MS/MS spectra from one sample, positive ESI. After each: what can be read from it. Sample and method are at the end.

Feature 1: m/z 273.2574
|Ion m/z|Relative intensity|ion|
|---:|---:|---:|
|69.0696|57|C5H9+|
|81.0693|304|C6H9+|
|93.0697|262|C7H9+|
|95.0852|562|C7H11+|
|105.0697|344|C8H9+|
|107.0852|365|C8H11+|
|109.1010|349|C8H13+|
|119.0853|361|C9H11+|
|121.1009|319||
|123.1167|206|C9H15+|
|131.0853|98||
|133.1012|191||
|135.1163|198|C10H15+|
|137.1322|71|C10H17+|
|145.1007|181||
|147.1169|295||
|149.1322|275|C11H17+|
|157.1008|44||
|159.1168|212||
|161.1326|297|C12H17+|
|163.1483|173|C12H19+|
|171.1166|52||
|173.1324|96||
|175.1481|118|C13H19+ (loss of C7H14)|
|177.1637|110|C13H21+ (loss of C7H12)|
|187.1479|120||
|189.1636|137|C14H21+ (loss of C6H12)|
|201.1640|78|C15H21+ (loss of C5H12)|
|203.1794|99|C15H23+ (loss of C5H10)|
|215.1792|109|C16H23+ (loss of C4H10)|
|217.1952|120|C16H25+ (loss of C4H8)|
|229.1959|26||
|271.2420|517||
|273.2578|1000|C20H33+ precursor|
Result: Composition C20H33+; not identified further. Estimated probability 1.00. Observed at 935 s.

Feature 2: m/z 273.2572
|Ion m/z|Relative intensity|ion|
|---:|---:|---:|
|69.0693|55|C5H9+|
|81.0694|260|C6H9+|
|93.0695|232|C7H9+|
|95.0852|532|C7H11+|
|105.0693|283|C8H9+|
|107.0854|375|C8H11+|
|109.1010|314|C8H13+|
|119.0853|346|C9H11+|
|121.1012|295||
|123.1164|144|C9H15+|
|133.1012|178||
|135.1171|154|C10H15+|
|137.1324|71|C10H17+|
|145.1011|103||
|147.1168|255||
|149.1324|233|C11H17+|
|159.1166|99||
|161.1327|261|C12H17+|
|163.1483|159|C12H19+|
|173.1330|69||
|175.1483|83|C13H19+ (loss of C7H14)|
|177.1642|82|C13H21+ (loss of C7H12)|
|189.1641|122|C14H21+ (loss of C6H12)|
|203.1792|82|C15H23+ (loss of C5H10)|
|217.1951|167|C16H25+ (loss of C4H8)|
|271.2420|260||
|273.2577|1000|C20H33+ precursor|
Result: Composition C20H33+; not identified further. Estimated probability 1.00. Observed at 933 s.

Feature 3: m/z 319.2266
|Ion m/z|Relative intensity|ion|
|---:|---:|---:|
|67.0541|35|C5H7+|
|81.0691|108|C6H9+|
|95.0490|155|C6H7O+|
|105.0695|145|C8H9+|
|107.0853|87|C8H11+|
|109.1010|184|C8H13+|
|119.0852|105|C9H11+|
|121.1009|52||
|123.0797|52|C8H11O+|
|127.1117|131||
|131.0854|86||
|133.1007|91||
|135.0803|409|C9H11O+|
|136.0833|30||
|143.0855|161||
|145.1012|337||
|149.0958|137|C10H13O+|
|157.1009|255||
|159.1166|119||
|161.0962|53|C11H13O+|
|169.1008|79||
|171.1167|67||
|173.1322|56||
|179.0625|95||
|183.1167|124||
|185.1325|59||
|195.1171|26||
|199.1483|55||
|209.1317|51||
|215.1435|34|C15H19O+|
|233.1103|31||
|283.2058|160|C20H27O+ (loss of 2 H2O)|
|285.2219|59||
|301.2160|149|C20H29O2+ (loss of H2O)|
|317.2129|78||
|319.2267|1000|C20H31O3+ precursor|
Result: Composition C20H31O3+; not identified further. Estimated probability 1.00. Observed at 934 s.

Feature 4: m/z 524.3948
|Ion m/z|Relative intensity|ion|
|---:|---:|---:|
|93.0692|52|C7H9+|
|100.1120|131|C6H14N+|
|107.0850|40|C8H11+|
|144.1021|114|C7H14NO2+|
|236.1485|219|C10H22NO5+|
|522.3758|140||
|524.3929|1000|C30H54NO6+ precursor|
Result: Lipid: LDGTS 20:3 (C30H53NO6, [M+H]+). Observed at 930 s.

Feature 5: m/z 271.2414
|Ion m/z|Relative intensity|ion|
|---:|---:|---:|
|69.0692|55|C5H9+|
|81.0692|264|C6H9+|
|93.0693|218|C7H9+|
|95.0850|264|C7H11+|
|105.0694|296|C8H9+|
|107.0854|248|C8H11+|
|109.1007|292|C8H13+|
|119.0851|285|C9H11+|
|121.1005|196||
|133.1011|198||
|135.1164|115|C10H15+|
|143.0848|82||
|145.1008|305||
|147.1166|234||
|149.1324|145|C11H17+|
|157.1008|163||
|159.1169|299||
|161.1322|205|C12H17+|
|171.1163|119||
|173.1325|157||
|175.1481|114|C13H19+ (loss of C7H12)|
|177.1641|41|C13H21+ (loss of C7H10)|
|185.1323|92||
|187.1478|169||
|189.1633|87|C14H21+ (loss of C6H10)|
|191.1791|20|C14H23+ (loss of C6H8)|
|199.1478|55||
|201.1639|134|C15H21+ (loss of C5H10)|
|213.1643|91|C16H21+ (loss of C4H10)|
|215.1799|172|C16H23+ (loss of C4H8)|
|269.2263|276||
|271.2419|1000|C20H31+ precursor|
Result: Composition C20H31+; not identified further. Estimated probability 1.00. Observed at 939 s.

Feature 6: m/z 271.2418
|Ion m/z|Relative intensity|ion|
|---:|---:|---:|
|69.0694|49|C5H9+|
|81.0696|248|C6H9+|
|93.0696|191|C7H9+|
|95.0851|345|C7H11+|
|105.0699|355|C8H9+|
|107.0853|295|C8H11+|
|109.1012|323|C8H13+|
|119.0856|355|C9H11+|
|121.1010|233||
|131.0855|177||
|133.1012|207||
|135.1163|155|C10H15+|
|143.0859|98||
|145.1011|363||
|147.1169|302||
|149.1322|213|C11H17+|
|157.1013|189||
|159.1169|374||
|161.1325|232|C12H17+|
|163.1487|89||
|171.1170|126||
|173.1321|152||
|175.1482|106|C13H19+ (loss of C7H12)|
|185.1323|85||
|187.1484|205||
|189.1642|119|C14H21+ (loss of C6H10)|
|199.1485|66||
|201.1636|146|C15H21+ (loss of C5H10)|
|213.1641|142|C16H21+ (loss of C4H10)|
|215.1795|220|C16H23+ (loss of C4H8)|
|269.2266|320||
|271.2422|1000|C20H31+ precursor|
Result: Composition C20H31+; not identified further. Estimated probability 1.00. Observed at 937 s.

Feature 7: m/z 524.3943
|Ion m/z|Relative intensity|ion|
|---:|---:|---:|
|81.0695|35|C6H9+|
|93.0693|38|C7H9+|
|100.1118|89|C6H14N+|
|107.0856|20|C8H11+|
|121.1008|20||
|144.1021|110|C7H14NO2+|
|236.1495|190|C10H22NO5+|
|522.3804|58||
|524.3943|1000|C30H54NO6+ precursor|
Result: LDGTS 20:3, C30H53NO6, [M+H]+; lyso-DGTS or lyso-DGTA betaine lipid by its class-specific fragments. Observed at 935 s.

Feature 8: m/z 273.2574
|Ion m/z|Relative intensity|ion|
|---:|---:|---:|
|69.0694|41|C5H9+|
|81.0694|241|C6H9+|
|91.0535|101|C7H7+|
|93.0699|225|C7H9+|
|95.0853|495|C7H11+|
|105.0698|268|C8H9+|
|107.0854|309|C8H11+|
|109.1009|300|C8H13+|
|111.1169|29|C8H15+|
|119.0853|285|C9H11+|
|121.1006|241||
|123.1170|159|C9H15+|
|127.1116|40||
|131.0847|69||
|133.1012|193||
|135.1169|159|C10H15+|
|137.1320|63|C10H17+|
|145.1013|100||
|147.1169|252||
|149.1325|244|C11H17+|
|159.1164|117||
|161.1328|229|C12H17+|
|163.1480|182|C12H19+|
|173.1324|65||
|175.1482|109|C13H19+ (loss of C7H14)|
|177.1644|81||
|187.1487|73||
|189.1638|116|C14H21+ (loss of C6H12)|
|201.1637|55|C15H21+ (loss of C5H12)|
|203.1793|101|C15H23+ (loss of C5H10)|
|215.1795|72|C16H23+ (loss of C4H10)|
|217.1950|115|C16H25+ (loss of C4H8)|
|271.2419|325||
|273.2579|1000|C20H33+ precursor|
Result: Composition C20H33+; not identified further. Estimated probability 1.00. Observed at 934 s.

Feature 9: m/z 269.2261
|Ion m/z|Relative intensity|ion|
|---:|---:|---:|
|81.0695|131|C6H9+|
|105.0695|276|C8H9+|
|119.0856|240|C9H11+|
|129.0707|42||
|133.1007|180||
|143.0853|236||
|145.1010|310||
|147.1170|162||
|157.1012|538||
|159.1167|248||
|169.1014|116||
|171.1167|335||
|173.1325|130||
|183.1169|104||
|185.1332|223||
|187.1489|96||
|199.1486|147||
|201.1640|82|C15H21+ (loss of C5H8)|
|211.1489|82||
|213.1638|526|C16H21+ (loss of C4H8)|
|267.2114|206||
|269.2267|1000|C20H29+ precursor|
Result: Composition C20H29+; not identified further. Estimated probability 0.99. Observed at 933 s.

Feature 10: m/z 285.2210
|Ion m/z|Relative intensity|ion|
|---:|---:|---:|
|69.0692|48|C5H9+|
|81.0694|114|C6H9+|
|91.0538|96|C7H7+|
|93.0692|76|C7H9+|
|105.0695|332|C8H9+|
|109.1006|129|C8H13+|
|117.0695|92|C9H9+|
|119.0852|209|C9H11+|
|121.1012|59||
|123.1166|67|C9H15+|
|127.1112|236||
|131.0851|137||
|133.1005|83||
|141.0692|50|C11H9+|
|143.0849|249||
|145.1006|1000||
|147.1164|90||
|157.1008|410||
|159.1164|308||
|161.1322|75|C12H17+|
|169.1004|181||
|171.1164|180||
|173.1322|59||
|183.1167|129||
|185.1319|155||
|187.1476|92||
|197.1320|100||
|199.1480|239||
|201.1634|56|C15H21+ (loss of C5H8O)|
|211.1480|89||
|213.1637|91|C16H21+ (loss of C4H8O)|
|267.2106|135|C20H27+ (loss of H2O)|
|269.2255|80||
|283.2052|465||
|285.2207|675|C20H29O+ precursor|
Result: Composition C20H29O+; not identified further. Estimated probability 1.00. Observed at 931 s.

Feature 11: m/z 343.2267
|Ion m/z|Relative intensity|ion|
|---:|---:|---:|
|81.0691|103|C6H9+|
|91.0540|47|C7H7+|
|105.0701|70|C8H9+|
|109.1013|98|C8H13+|
|127.1118|201||
|143.0856|715||
|145.1010|256||
|157.1013|408||
|169.1010|231||
|179.0853|84|C14H11+|
|183.1164|304||
|185.1329|125||
|194.1100|70||
|197.1323|116||
|209.1319|137|C16H17+|
|222.1400|90||
|265.1951|286|C20H25+ (loss of C2H6O3)|
|267.2121|68||
|283.2063|1000|C20H27O+ (loss of C2H4O2)|
|327.2320|57||
|343.2262|167|C22H31O3+ precursor|
Result: Composition C22H31O3+; not identified further. Estimated probability 1.00. Observed at 935 s.

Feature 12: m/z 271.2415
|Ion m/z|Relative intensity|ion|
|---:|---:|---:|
|69.0695|54|C5H9+|
|81.0693|257|C6H9+|
|91.0539|120|C7H7+|
|93.0694|202|C7H9+|
|95.0853|279|C7H11+|
|105.0695|326|C8H9+|
|107.0853|284|C8H11+|
|109.1009|292|C8H13+|
|119.0855|305|C9H11+|
|121.1010|206||
|123.1161|147|C9H15+|
|131.0851|160||
|133.1009|190||
|135.1169|129|C10H15+|
|143.0848|91||
|145.1010|364||
|147.1168|274||
|149.1326|166|C11H17+|
|157.1011|168||
|159.1167|331||
|161.1324|186|C12H17+|
|163.1479|104|C12H19+|
|171.1172|116||
|173.1324|160||
|175.1480|104|C13H19+ (loss of C7H12)|
|185.1319|89||
|187.1482|175||
|189.1642|93|C14H21+ (loss of C6H10)|
|199.1483|66||
|201.1638|146|C15H21+ (loss of C5H10)|
|213.1635|99|C16H21+ (loss of C4H10)|
|215.1794|196|C16H23+ (loss of C4H8)|
|269.2262|299||
|271.2417|1000|C20H31+ precursor|
Result: Composition C20H31+; not identified further. Estimated probability 1.00. Observed at 938 s.

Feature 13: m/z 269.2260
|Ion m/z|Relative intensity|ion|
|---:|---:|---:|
|81.0694|163|C6H9+|
|95.0854|166|C7H11+|
|105.0695|316|C8H9+|
|109.1005|190|C8H13+|
|119.0853|264|C9H11+|
|129.0696|54|C10H9+|
|133.1008|155||
|143.0849|257||
|145.1012|396||
|147.1171|173||
|157.1010|457||
|159.1168|314||
|161.1325|136|C12H17+|
|169.1015|136||
|171.1169|388||
|173.1327|173||
|183.1176|110||
|185.1329|224||
|187.1477|144||
|197.1328|61||
|199.1485|150||
|201.1634|94|C15H21+ (loss of C5H8)|
|211.1476|91||
|213.1634|414|C16H21+ (loss of C4H8)|
|215.1792|120|C16H23+ (loss of C4H6)|
|267.2117|251||
|269.2264|1000|C20H29+ precursor|
Result: Composition C20H29+; not identified further. Estimated probability 0.99. Observed at 934 s.

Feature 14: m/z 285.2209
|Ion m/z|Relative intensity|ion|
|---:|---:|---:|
|69.0697|44|C5H9+|
|81.0695|112|C6H9+|
|93.0694|82|C7H9+|
|105.0696|290|C8H9+|
|109.1011|123|C8H13+|
|119.0854|223|C9H11+|
|121.1012|58||
|127.1116|265||
|131.0850|120||
|133.1010|86||
|143.0852|273||
|145.1010|1000||
|147.1170|86||
|157.1011|424||
|159.1170|307||
|161.1324|74|C12H17+|
|169.1014|170||
|171.1169|166||
|173.1321|66||
|183.1171|142||
|185.1324|162||
|187.1479|97||
|197.1324|97||
|199.1482|262||
|201.1637|61|C15H21+ (loss of C5H8O)|
|209.1328|42||
|211.1481|96||
|213.1642|78|C16H21+ (loss of C4H8O)|
|225.1642|45|C17H21+ (loss of C3H8O)|
|267.2107|142|C20H27+ (loss of H2O)|
|269.2263|91||
|283.2057|640||
|285.2212|693|C20H29O+ precursor|
Result: Composition C20H29O+; not identified further. Estimated probability 1.00. Observed at 933 s.

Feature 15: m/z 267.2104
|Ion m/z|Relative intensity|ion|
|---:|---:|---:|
|69.0687|48|C5H9+|
|81.0692|92|C6H9+|
|105.0694|160|C8H9+|
|119.0852|166|C9H11+|
|123.1163|100|C9H15+|
|131.0851|93||
|145.1011|400||
|157.1012|423||
|159.1165|183||
|169.1014|351||
|171.1167|329||
|181.1006|90|C14H13+ (loss of C6H14)|
|183.1160|292||
|185.1322|225||
|195.1163|100|C15H15+ (loss of C5H12)|
|197.1325|161||
|209.1320|173|C16H17+ (loss of C4H10)|
|211.1480|226||
|213.1642|220|C16H21+ (loss of C4H6)|
|265.1947|384||
|267.2101|1000|C20H27+ precursor|
Result: Composition C20H27+; not identified further. Estimated probability 1.00. Observed at 938 s.

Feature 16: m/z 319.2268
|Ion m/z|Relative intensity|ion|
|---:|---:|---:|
|67.0541|20|C5H7+|
|81.0692|65|C6H9+|
|95.0486|158|C6H7O+|
|97.0640|25|C6H9O+|
|105.0694|73|C8H9+|
|109.1008|87|C8H13+|
|119.0858|54|C9H11+|
|122.0720|52|C8H10O+•|
|127.1117|86||
|129.0693|22|C10H9+|
|135.0801|419|C9H11O+|
|143.0850|67||
|145.1008|213||
|149.0957|123|C10H13O+|
|157.1005|130||
|159.1163|68||
|161.0955|39|C11H13O+|
|169.1008|46||
|171.1161|50||
|173.1318|39||
|183.1167|68||
|185.1320|35||
|187.1477|18||
|199.1488|38||
|211.1462|28||
|215.1430|19|C15H19O+|
|283.2055|91|C20H27O+ (loss of 2 H2O)|
|285.2218|30||
|301.2155|86|C20H29O2+ (loss of H2O)|
|317.2113|48||
|319.2264|1000|C20H31O3+ precursor|
Result: Composition C20H31O3+; not identified further. Estimated probability 1.00. Observed at 932 s.

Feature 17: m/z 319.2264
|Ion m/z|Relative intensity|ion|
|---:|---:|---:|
|67.0544|22|C5H7+|
|81.0697|75|C6H9+|
|95.0486|146|C6H7O+|
|105.0695|93|C8H9+|
|109.1010|132|C8H13+|
|111.0794|17|C7H11O+|
|119.0849|62|C9H11+|
|122.0718|37|C8H10O+•|
|127.1115|105||
|129.0707|24||
|133.1009|68||
|135.0801|349|C9H11O+|
|136.0836|31||
|143.0852|84||
|145.1011|224||
|149.0965|114|C10H13O+|
|155.0848|34|C12H11+|
|157.1015|166||
|159.1167|96||
|161.0970|39||
|169.1004|69||
|171.1169|47||
|173.1328|42||
|179.0622|44||
|183.1172|80||
|187.1478|20||
|197.1317|45||
|211.1485|41||
|215.1437|37||
|231.1744|22|C16H23O+ (loss of C4H8O2)|
|283.2057|113|C20H27O+ (loss of 2 H2O)|
|285.2211|31||
|299.2005|22||
|301.2169|112|C20H29O2+ (loss of H2O)|
|317.2116|56||
|319.2269|1000|C20H31O3+ precursor|
Result: Composition C20H31O3+; not identified further. Estimated probability 1.00. Observed at 933 s.

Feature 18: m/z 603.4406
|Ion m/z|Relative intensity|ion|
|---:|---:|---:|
|81.0695|50|C6H9+|
|95.0852|59|C7H11+|
|109.1009|175|C8H13+|
|121.1011|84||
|127.1115|221||
|133.1008|66||
|135.1167|42|C10H15+|
|143.0853|86||
|145.1011|558||
|147.1169|65||
|157.1008|217||
|159.1166|178||
|169.1016|86||
|171.1171|97||
|173.1322|55||
|183.1168|118||
|185.1319|98||
|187.1479|64||
|195.1163|46|C15H15+|
|197.1325|132||
|199.1482|164||
|211.1480|105||
|213.1639|40|C16H21+|
|265.1950|59|C20H25+|
|267.2110|201|C20H27+|
|281.1912|46||
|283.2058|282|C20H27O+|
|285.2216|1000|C20H29O+|
|299.2009|70|C20H27O2+|
|301.2161|147|C20H29O2+|
|303.2317|48|C20H31O2+|
|583.4147|66||
|585.4310|111|C40H57O3+ (loss of H2O)|
|601.4225|175||
|603.4388|191|C40H59O4+ precursor|
Result: Composition C40H59O4+; not identified further. Likely class: Prenol lipids. Estimated probability 0.99. Observed at 944 s.

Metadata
Organism: Dictyota pinnatifida
Acquired on: impact II
Preparation in this study: Organic extracts (MeOH; BuOH and EtOAc fractions of Dichothrix) analyzed by LC-MS/MS on a Bruker impact II.
Project: Sea Urchin Feeding studies
Accession: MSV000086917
